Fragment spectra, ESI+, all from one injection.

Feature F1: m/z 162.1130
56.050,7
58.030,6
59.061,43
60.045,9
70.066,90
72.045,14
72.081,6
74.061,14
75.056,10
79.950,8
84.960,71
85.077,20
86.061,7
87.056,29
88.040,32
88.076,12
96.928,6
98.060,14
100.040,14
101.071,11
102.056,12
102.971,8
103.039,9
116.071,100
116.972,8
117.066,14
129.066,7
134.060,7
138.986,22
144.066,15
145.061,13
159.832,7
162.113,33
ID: Composition C7H16NO3+; not identified further. Estimated probability 0.97. RT = 113 s.
Assigned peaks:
  56.050 C3H6N+
  58.030 C2H4NO+
  60.045 C2H6NO+
  70.066 C4H8N+
  72.045 C3H6NO+
  72.081 C4H10N+
  74.061 C3H8NO+
  86.061 C4H8NO+
  88.040 C3H6NO2+
  88.076 C4H10NO+
  98.060 C5H8NO+
  100.040 C4H6NO2+
  102.056 C4H8NO2+
  103.039 C4H7O3+
  116.071 C5H10NO2+
  162.113 C7H16NO3+ precursor

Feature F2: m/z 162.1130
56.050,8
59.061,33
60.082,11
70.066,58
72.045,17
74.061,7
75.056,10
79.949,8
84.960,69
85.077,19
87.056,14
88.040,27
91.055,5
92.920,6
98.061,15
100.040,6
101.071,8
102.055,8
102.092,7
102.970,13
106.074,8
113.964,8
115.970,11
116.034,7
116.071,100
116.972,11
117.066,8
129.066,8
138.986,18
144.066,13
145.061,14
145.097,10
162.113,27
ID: Composition C7H16NO3+; not identified further. Estimated probability 0.97. RT = 115 s.
Assigned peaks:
  56.050 C3H6N+
  60.082 C3H10N+
  70.066 C4H8N+
  72.045 C3H6NO+
  74.061 C3H8NO+
  88.040 C3H6NO2+
  91.055 C7H7+
  98.061 C5H8NO+
  100.040 C4H6NO2+
  102.055 C4H8NO2+
  102.092 C5H12NO+
  116.071 C5H10NO2+
  162.113 C7H16NO3+ precursor

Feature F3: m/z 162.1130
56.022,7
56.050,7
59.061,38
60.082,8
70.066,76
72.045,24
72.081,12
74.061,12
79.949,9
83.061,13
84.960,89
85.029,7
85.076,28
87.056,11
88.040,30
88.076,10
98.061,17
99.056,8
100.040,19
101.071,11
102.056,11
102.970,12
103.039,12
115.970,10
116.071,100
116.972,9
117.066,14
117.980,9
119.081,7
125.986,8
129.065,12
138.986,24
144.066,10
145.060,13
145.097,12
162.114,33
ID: Composition C7H16NO3+; not identified further. Estimated probability 0.97. RT = 112 s.
Assigned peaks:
  56.050 C3H6N+
  60.082 C3H10N+
  70.066 C4H8N+
  72.045 C3H6NO+
  72.081 C4H10N+
  74.061 C3H8NO+
  85.029 C4H5O2+
  88.040 C3H6NO2+
  88.076 C4H10NO+
  98.061 C5H8NO+
  100.040 C4H6NO2+
  102.056 C4H8NO2+
  103.039 C4H7O3+
  116.071 C5H10NO2+
  162.114 C7H16NO3+ precursor

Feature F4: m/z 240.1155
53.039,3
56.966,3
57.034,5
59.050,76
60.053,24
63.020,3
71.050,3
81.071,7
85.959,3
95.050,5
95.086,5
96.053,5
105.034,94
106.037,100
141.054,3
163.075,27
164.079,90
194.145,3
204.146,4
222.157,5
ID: Unassigned. RT = 269 s

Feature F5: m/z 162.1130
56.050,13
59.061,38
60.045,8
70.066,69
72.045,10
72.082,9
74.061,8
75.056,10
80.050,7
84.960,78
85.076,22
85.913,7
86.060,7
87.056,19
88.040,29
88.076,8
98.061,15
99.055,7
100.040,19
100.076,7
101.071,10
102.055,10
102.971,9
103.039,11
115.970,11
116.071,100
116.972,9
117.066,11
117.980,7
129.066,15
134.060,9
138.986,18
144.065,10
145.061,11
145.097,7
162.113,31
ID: Composition C7H16NO3+; not identified further. Estimated probability 0.97. RT = 119 s.
Assigned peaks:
  56.050 C3H6N+
  60.045 C2H6NO+
  70.066 C4H8N+
  72.045 C3H6NO+
  72.082 C4H10N+
  74.061 C3H8NO+
  80.050 C5H6N+
  86.060 C4H8NO+
  88.040 C3H6NO2+
  88.076 C4H10NO+
  98.061 C5H8NO+
  100.040 C4H6NO2+
  100.076 C5H10NO+
  102.055 C4H8NO2+
  103.039 C4H7O3+
  116.071 C5H10NO2+
  162.113 C7H16NO3+ precursor

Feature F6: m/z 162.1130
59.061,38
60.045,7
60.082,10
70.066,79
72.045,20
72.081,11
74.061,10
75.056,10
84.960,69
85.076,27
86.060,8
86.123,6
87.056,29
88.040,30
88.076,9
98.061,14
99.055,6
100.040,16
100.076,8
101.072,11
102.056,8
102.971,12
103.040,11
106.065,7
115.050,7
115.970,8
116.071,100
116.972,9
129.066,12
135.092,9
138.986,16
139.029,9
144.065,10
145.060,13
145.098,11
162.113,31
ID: Composition C7H16NO3+; not identified further. Estimated probability 0.97. RT = 105 s.
Assigned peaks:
  60.045 C2H6NO+
  60.082 C3H10N+
  70.066 C4H8N+
  72.045 C3H6NO+
  72.081 C4H10N+
  74.061 C3H8NO+
  86.060 C4H8NO+
  88.040 C3H6NO2+
  88.076 C4H10NO+
  98.061 C5H8NO+
  100.040 C4H6NO2+
  100.076 C5H10NO+
  102.056 C4H8NO2+
  103.040 C4H7O3+
  116.071 C5H10NO2+
  162.113 C7H16NO3+ precursor

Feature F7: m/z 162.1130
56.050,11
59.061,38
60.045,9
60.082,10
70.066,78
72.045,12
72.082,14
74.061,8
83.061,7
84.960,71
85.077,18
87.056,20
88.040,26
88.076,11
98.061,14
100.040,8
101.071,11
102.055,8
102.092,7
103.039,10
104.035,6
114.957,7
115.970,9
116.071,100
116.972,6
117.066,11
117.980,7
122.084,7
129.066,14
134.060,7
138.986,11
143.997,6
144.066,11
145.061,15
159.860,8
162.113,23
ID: Composition C7H16NO3+; not identified further. Estimated probability 0.97. RT = 111 s.
Assigned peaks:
  56.050 C3H6N+
  60.045 C2H6NO+
  60.082 C3H10N+
  70.066 C4H8N+
  72.045 C3H6NO+
  72.082 C4H10N+
  74.061 C3H8NO+
  88.040 C3H6NO2+
  88.076 C4H10NO+
  98.061 C5H8NO+
  100.040 C4H6NO2+
  102.055 C4H8NO2+
  102.092 C5H12NO+
  103.039 C4H7O3+
  104.035 C3H6NO3+
  116.071 C5H10NO2+
  162.113 C7H16NO3+ precursor

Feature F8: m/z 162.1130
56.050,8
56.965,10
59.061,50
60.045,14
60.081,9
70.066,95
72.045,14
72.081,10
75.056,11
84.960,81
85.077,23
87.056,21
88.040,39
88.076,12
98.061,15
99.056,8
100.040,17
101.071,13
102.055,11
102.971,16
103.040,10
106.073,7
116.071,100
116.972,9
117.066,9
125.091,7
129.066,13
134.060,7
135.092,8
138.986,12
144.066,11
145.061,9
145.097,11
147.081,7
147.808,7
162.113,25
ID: Composition C7H16NO3+; not identified further. Estimated probability 0.97. RT = 107 s.
Assigned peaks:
  56.050 C3H6N+
  60.045 C2H6NO+
  60.081 C3H10N+
  70.066 C4H8N+
  72.045 C3H6NO+
  72.081 C4H10N+
  88.040 C3H6NO2+
  88.076 C4H10NO+
  98.061 C5H8NO+
  100.040 C4H6NO2+
  102.055 C4H8NO2+
  103.040 C4H7O3+
  116.071 C5H10NO2+
  162.113 C7H16NO3+ precursor

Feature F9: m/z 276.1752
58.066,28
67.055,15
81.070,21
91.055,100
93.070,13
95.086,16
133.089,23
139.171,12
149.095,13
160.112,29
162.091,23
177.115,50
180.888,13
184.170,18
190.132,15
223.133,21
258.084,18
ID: Composition C20H22N+; not identified further. Estimated probability 0.92. RT = 229 s.
Assigned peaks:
  58.066 C3H8N+
  67.055 C5H7+
  81.070 C6H9+
  91.055 C7H7+
  93.070 C7H9+
  95.086 C7H11+
  160.112 C11H14N+

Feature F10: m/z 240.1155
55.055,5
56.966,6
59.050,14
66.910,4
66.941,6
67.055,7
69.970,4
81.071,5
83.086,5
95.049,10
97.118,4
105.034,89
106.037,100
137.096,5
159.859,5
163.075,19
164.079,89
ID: No annotation. RT = 264 s

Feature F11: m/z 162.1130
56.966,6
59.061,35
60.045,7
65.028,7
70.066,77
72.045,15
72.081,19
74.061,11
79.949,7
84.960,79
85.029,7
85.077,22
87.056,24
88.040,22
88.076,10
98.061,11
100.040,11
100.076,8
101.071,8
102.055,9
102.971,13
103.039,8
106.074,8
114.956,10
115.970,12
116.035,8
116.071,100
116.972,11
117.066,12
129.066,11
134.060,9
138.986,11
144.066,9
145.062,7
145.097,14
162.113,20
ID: Composition C7H16NO3+; not identified further. Estimated probability 0.97. RT = 112 s.
Assigned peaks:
  60.045 C2H6NO+
  70.066 C4H8N+
  72.045 C3H6NO+
  72.081 C4H10N+
  74.061 C3H8NO+
  85.029 C4H5O2+
  88.040 C3H6NO2+
  88.076 C4H10NO+
  98.061 C5H8NO+
  100.040 C4H6NO2+
  100.076 C5H10NO+
  102.055 C4H8NO2+
  103.039 C4H7O3+
  116.071 C5H10NO2+
  162.113 C7H16NO3+ precursor

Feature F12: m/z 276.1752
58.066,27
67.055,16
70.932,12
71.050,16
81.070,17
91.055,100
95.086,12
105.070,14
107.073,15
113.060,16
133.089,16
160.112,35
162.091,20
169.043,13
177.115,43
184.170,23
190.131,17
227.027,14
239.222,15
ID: Composition C20H22N+; not identified further. Estimated probability 0.92. RT = 229 s.
Assigned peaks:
  58.066 C3H8N+
  67.055 C5H7+
  81.070 C6H9+
  91.055 C7H7+
  95.086 C7H11+
  105.070 C8H9+
  107.073 C7H9N+•
  160.112 C11H14N+

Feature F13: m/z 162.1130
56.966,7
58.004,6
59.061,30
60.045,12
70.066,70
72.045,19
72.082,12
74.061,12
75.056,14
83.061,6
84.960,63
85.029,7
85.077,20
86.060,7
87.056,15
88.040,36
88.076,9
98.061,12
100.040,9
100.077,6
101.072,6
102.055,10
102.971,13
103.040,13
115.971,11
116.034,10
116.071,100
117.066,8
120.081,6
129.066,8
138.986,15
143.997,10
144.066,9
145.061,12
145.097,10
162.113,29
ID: Composition C7H16NO3+; not identified further. Estimated probability 0.97. RT = 106 s.
Assigned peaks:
  60.045 C2H6NO+
  70.066 C4H8N+
  72.045 C3H6NO+
  72.082 C4H10N+
  74.061 C3H8NO+
  85.029 C4H5O2+
  86.060 C4H8NO+
  88.040 C3H6NO2+
  88.076 C4H10NO+
  98.061 C5H8NO+
  100.040 C4H6NO2+
  100.077 C5H10NO+
  102.055 C4H8NO2+
  103.040 C4H7O3+
  116.071 C5H10NO2+
  162.113 C7H16NO3+ precursor

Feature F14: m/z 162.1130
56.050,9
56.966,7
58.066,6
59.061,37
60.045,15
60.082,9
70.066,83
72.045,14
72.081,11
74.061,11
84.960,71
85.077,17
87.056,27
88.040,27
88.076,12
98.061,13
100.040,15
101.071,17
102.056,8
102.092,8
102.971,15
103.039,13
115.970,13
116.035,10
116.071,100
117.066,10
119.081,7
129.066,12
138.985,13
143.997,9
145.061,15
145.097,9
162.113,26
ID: Composition C7H16NO3+; not identified further. Estimated probability 0.97. RT = 114 s.
Assigned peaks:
  56.050 C3H6N+
  58.066 C3H8N+
  60.045 C2H6NO+
  60.082 C3H10N+
  70.066 C4H8N+
  72.045 C3H6NO+
  72.081 C4H10N+
  74.061 C3H8NO+
  88.040 C3H6NO2+
  88.076 C4H10NO+
  98.061 C5H8NO+
  100.040 C4H6NO2+
  102.056 C4H8NO2+
  102.092 C5H12NO+
  103.039 C4H7O3+
  116.071 C5H10NO2+
  162.113 C7H16NO3+ precursor

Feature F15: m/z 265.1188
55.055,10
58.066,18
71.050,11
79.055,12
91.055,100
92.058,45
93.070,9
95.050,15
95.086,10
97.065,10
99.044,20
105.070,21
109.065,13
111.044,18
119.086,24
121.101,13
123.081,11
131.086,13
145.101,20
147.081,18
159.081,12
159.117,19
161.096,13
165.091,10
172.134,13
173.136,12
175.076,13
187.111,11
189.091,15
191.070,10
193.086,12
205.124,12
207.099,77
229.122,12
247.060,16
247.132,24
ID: Composition C13H17N2O4+; not identified further. Estimated probability 0.93. RT = 171 s.
Assigned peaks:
  55.055 C4H7+
  58.066 C3H8N+
  71.050 C4H7O+
  79.055 C6H7+
  91.055 C7H7+
  93.070 C7H9+
  95.050 C6H7O+
  95.086 C7H11+
  97.065 C6H9O+
  99.044 C5H7O2+
  105.070 C8H9+
  109.065 C7H9O+
  111.044 C6H7O2+
  119.086 C9H11+
  121.101 C9H13+
  123.081 C8H11O+
  131.086 C10H11+
  145.101 C11H13+
  147.081 C10H11O+
  159.081 C11H11O+
  159.117 C12H15+
  161.096 C11H13O+
  165.091 C10H13O2+
  175.076 C11H11O2+
  189.091 C12H13O2+
  191.070 C11H11O3+
  193.086 C11H13O3+

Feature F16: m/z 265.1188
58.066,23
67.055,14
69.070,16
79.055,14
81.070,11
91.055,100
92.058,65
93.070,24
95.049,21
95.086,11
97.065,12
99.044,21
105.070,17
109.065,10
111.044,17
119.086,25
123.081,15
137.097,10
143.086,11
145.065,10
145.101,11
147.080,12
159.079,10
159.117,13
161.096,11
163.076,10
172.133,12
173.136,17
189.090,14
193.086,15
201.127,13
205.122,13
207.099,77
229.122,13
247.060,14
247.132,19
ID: Composition C13H17N2O4+; not identified further. Estimated probability 0.93. RT = 172 s.
Assigned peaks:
  58.066 C3H8N+
  67.055 C5H7+
  69.070 C5H9+
  79.055 C6H7+
  81.070 C6H9+
  91.055 C7H7+
  93.070 C7H9+
  95.049 C6H7O+
  95.086 C7H11+
  97.065 C6H9O+
  99.044 C5H7O2+
  105.070 C8H9+
  109.065 C7H9O+
  111.044 C6H7O2+
  119.086 C9H11+
  123.081 C8H11O+
  137.097 C9H13O+
  143.086 C11H11+
  145.065 C10H9O+
  145.101 C11H13+
  147.080 C10H11O+
  159.117 C12H15+
  161.096 C11H13O+
  163.076 C10H11O2+
  189.090 C12H13O2+
  193.086 C11H13O3+

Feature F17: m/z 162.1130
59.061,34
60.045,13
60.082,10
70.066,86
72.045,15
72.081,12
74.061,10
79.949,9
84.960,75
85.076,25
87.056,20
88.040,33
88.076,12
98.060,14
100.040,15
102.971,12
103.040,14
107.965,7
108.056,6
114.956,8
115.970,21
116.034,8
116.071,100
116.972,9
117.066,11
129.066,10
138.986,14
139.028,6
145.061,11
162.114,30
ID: Composition C7H16NO3+; not identified further. Estimated probability 0.97. RT = 109 s.
Assigned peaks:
  60.045 C2H6NO+
  60.082 C3H10N+
  70.066 C4H8N+
  72.045 C3H6NO+
  72.081 C4H10N+
  74.061 C3H8NO+
  88.040 C3H6NO2+
  88.076 C4H10NO+
  98.060 C5H8NO+
  100.040 C4H6NO2+
  103.040 C4H7O3+
  116.071 C5H10NO2+
  162.114 C7H16NO3+ precursor

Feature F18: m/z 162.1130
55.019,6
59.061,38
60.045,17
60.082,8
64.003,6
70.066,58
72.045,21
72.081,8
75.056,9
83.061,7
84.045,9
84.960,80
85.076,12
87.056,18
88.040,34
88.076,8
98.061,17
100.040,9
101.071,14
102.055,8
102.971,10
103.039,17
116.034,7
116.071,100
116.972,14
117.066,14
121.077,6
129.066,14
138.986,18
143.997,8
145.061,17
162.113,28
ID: Composition C7H16NO3+; not identified further. Estimated probability 0.97. RT = 116 s.
Assigned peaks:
  55.019 C3H3O+
  60.045 C2H6NO+
  60.082 C3H10N+
  70.066 C4H8N+
  72.045 C3H6NO+
  72.081 C4H10N+
  84.045 C4H6NO+
  88.040 C3H6NO2+
  88.076 C4H10NO+
  98.061 C5H8NO+
  100.040 C4H6NO2+
  102.055 C4H8NO2+
  103.039 C4H7O3+
  116.071 C5H10NO2+
  162.113 C7H16NO3+ precursor

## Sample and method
Source given for the study: chemicals
Mass spectrometer: Q Exactive Plus
Preparation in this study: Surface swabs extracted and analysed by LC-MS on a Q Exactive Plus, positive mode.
Method: positive mode, Q Exactive Plus
Setting: stair handrail
Material: surface swab
Data set: 06242021-swab-project- -run-by
